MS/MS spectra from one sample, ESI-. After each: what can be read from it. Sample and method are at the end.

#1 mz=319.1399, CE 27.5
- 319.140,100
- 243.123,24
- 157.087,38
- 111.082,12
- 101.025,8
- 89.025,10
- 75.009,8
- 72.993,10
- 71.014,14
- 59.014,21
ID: The ion is C14H23O8-. (p = 1.00).

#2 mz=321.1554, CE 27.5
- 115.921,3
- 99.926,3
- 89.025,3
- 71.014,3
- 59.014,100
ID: Likely formula C14H26O8 ([M-H]-, ion C14H25O8-). (p = 0.72).

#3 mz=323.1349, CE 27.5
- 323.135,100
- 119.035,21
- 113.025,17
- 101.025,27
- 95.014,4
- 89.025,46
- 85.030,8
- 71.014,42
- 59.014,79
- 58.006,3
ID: Fragment formulas: 89.025 C3H5O3-, 71.014 C3H3O2-, 59.014 C2H3O2-. The ion is C13H23O9-. (p = 1.00).

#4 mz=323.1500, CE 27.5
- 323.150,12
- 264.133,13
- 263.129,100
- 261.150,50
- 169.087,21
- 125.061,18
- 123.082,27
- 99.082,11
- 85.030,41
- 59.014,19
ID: Fragment formulas: 263.129 C15H19O4-, 261.150 C16H21O3-. The ion is C17H23O6-. (p = 1.00).

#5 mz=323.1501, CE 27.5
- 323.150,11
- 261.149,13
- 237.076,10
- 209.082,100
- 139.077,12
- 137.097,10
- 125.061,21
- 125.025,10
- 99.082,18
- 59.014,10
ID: Fragments: 209.082 C11H13O4-, 125.061 C7H9O2-, 99.082 C6H11O-. Likely formula C17H24O6 ([M-H]-, ion C17H23O6-). (p = 0.99).

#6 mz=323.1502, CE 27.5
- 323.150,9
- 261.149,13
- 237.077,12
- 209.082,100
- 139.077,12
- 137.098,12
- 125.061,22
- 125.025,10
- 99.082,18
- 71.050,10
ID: Assigned ions: 261.149 C16H21O3-, 209.082 C11H13O4-, 125.061 C7H9O2-, 99.082 C6H11O-. Likely formula C17H24O6 ([M-H]-, ion C17H23O6-). (p = 0.99).

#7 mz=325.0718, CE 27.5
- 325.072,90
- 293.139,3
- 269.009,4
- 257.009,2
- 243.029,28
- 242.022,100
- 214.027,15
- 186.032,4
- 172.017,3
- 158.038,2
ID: Likely formula C18H14O6 ([M-H]-, ion C18H13O6-). (p = 0.99).
Possible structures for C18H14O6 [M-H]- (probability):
23% CC=C(C)C(=O)Cc1occ2c1C(=O)c1c(O)ccc(O)c1C2=O
8% CC(C)=CC(=O)Oc1ccc2oc3cc(O)cc(O)c3c(=O)c2c1 (in silico)
69% not listed

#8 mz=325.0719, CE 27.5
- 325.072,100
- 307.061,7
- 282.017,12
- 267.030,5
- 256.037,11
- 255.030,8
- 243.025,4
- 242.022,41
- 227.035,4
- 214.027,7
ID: Peaks explained: 307.061 C18H11O5-, 227.035 C13H7O4-. Likely formula C18H14O6 ([M-H]-, ion C18H13O6-). (p = 0.99).
Possible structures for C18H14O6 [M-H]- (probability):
7% CC=C(C)C(=O)Cc1occ2c1C(=O)c1c(O)ccc(O)c1C2=O
3% C=C(C)C=Cc1c(O)c(O)cc2oc3cc(O)cc(O)c3c(=O)c12
90% not listed

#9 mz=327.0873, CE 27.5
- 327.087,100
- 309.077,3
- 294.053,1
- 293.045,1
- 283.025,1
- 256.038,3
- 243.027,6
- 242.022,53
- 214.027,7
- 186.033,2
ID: The ion is C18H15O6-. (p = 1.00).

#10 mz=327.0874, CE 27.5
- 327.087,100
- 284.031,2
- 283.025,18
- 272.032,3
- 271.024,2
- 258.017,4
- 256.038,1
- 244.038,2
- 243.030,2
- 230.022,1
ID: The ion is C18H15O6-. (p = 0.99).

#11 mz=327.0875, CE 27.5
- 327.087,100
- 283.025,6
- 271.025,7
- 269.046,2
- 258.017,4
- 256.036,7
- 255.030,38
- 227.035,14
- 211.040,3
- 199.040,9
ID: The ion is C18H15O6-. (p = 1.00).

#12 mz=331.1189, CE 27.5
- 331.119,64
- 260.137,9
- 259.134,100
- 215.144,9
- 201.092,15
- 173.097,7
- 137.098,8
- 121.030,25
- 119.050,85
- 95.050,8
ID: Likely formula C18H20O6 ([M-H]-, ion C18H19O6-). (p = 0.99).

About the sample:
Species named by the depositors: Hypericum longistylum
MS platform: Q Exactive
Dataset: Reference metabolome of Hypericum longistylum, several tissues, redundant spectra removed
